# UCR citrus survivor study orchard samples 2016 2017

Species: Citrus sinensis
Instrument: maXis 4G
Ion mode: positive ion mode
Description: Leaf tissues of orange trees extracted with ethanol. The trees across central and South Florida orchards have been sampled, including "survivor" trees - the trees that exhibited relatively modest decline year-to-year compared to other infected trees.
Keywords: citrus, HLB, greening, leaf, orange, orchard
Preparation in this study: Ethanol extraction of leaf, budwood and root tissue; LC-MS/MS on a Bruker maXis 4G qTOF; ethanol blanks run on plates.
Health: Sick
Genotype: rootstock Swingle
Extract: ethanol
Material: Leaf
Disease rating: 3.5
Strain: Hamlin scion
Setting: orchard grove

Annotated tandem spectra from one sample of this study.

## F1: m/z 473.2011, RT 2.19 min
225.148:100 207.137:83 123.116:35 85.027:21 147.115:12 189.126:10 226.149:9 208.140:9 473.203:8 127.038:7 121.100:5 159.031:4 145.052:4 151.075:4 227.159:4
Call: Ion formula C22H33O11+; adduct and structure open.
Peaks:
m/z 121.100 C9H13+
m/z 123.116 C9H15+
m/z 127.038 C6H7O3+
m/z 151.075 C9H11O2+
m/z 189.126 C13H17O+
m/z 207.137 C13H19O2+
m/z 225.148 C13H21O3+
m/z 473.203 precursor

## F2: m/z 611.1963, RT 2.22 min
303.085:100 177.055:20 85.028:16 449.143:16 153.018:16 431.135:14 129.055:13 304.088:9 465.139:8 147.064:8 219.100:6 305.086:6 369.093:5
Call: Level 3: C28H34O15 | [M+H]+ | Hesperidin or isomer | O1C(C)C(O)C(O)C(O)C1OCC1OC(Oc2cc(O)c3c(c2)OC(c2ccc(OC)c(O)c2)CC3=O)C(O)C(O)C1O The spectrum does not separate it from Neohesperidin (COc1ccc(C2CC(=O)c3c(O)cc(OC4OC(CO)C(O)C(O)C4OC4OC(C)C(O)C(O)C4O)cc3O2)cc1O). Belongs to Phenylpropanoids and polyketides > Flavonoids.
Peaks:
m/z 85.028 C4H5O2+
m/z 129.055 C6H9O3+
m/z 153.018 C7H5O4+
m/z 177.055 C10H9O3+
m/z 303.085 C16H15O6+
m/z 431.135 C22H23O9+
m/z 449.143 C22H25O10+
m/z 465.139 C22H25O11+

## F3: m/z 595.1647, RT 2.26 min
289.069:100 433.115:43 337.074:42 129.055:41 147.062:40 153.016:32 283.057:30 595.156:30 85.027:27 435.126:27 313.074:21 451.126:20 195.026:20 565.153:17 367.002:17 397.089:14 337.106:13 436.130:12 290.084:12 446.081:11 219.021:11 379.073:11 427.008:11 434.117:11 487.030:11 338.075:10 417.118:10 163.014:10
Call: Ion formula C27H31O15+; adduct and structure open.
Peaks:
m/z 85.027 C4H5O2+
m/z 129.055 C6H9O3+
m/z 283.057 C16H11O5+
m/z 289.069 C15H13O6+
m/z 313.074 C10H17O11+
m/z 337.074 C12H17O11+
m/z 337.106 C20H17O5+
m/z 379.073 C10H19O15+
m/z 397.089 C21H17O8+
m/z 417.118 C21H21O9+
m/z 433.115 C21H21O10+
m/z 435.126 C21H23O10+
m/z 451.126 C21H23O11+
m/z 565.153 C26H29O14+ loss of CH2O

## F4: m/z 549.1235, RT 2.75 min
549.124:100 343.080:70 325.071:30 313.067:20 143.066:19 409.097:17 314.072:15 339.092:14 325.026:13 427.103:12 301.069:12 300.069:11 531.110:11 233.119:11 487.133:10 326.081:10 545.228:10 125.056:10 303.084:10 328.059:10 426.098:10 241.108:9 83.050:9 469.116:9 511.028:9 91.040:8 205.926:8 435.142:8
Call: Ion formula C25H25O14+; adduct and structure open.
Peaks:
m/z 83.050 C5H7O+
m/z 233.119 C14H17O3+
m/z 241.108 C12H17O5+
m/z 301.069 C16H13O6+
m/z 303.084 C16H15O6+
m/z 325.071 C18H13O6+
m/z 343.080 C18H15O7+
m/z 427.103 C22H19O9+
m/z 469.116 C24H21O10+ loss of CH4O4
m/z 531.110 C25H23O13+ loss of H2O
m/z 549.124 precursor
Ranked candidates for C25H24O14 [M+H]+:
COc1c(OC2OC(COC(=O)CC(=O)O)C(O)C(O)C2O)cc2oc(-c3ccc(O)cc3)cc(=O)c2c1O: 0.10
O=C(O)CC(=O)OCC1OC(Cc2c(-c3ccc(O)c(O)c3)oc3cc(O)cc(O)c3c2=O)C(O)C(O)C1O: 0.05
none of these: 0.85

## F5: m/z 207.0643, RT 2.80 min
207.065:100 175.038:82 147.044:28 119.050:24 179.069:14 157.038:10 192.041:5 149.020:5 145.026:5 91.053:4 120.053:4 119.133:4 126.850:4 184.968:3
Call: Ion formula C11H11O4+; adduct and structure open. Class: Cinnamic acids and derivatives.
Peaks:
m/z 91.053 C7H7+
m/z 119.050 C8H7O+ loss of C3H4O3
m/z 147.044 C9H7O2+ loss of C2H4O2
m/z 175.038 C10H7O3+ loss of CH4O
m/z 179.069 C10H11O3+ loss of CO
m/z 207.065 precursor
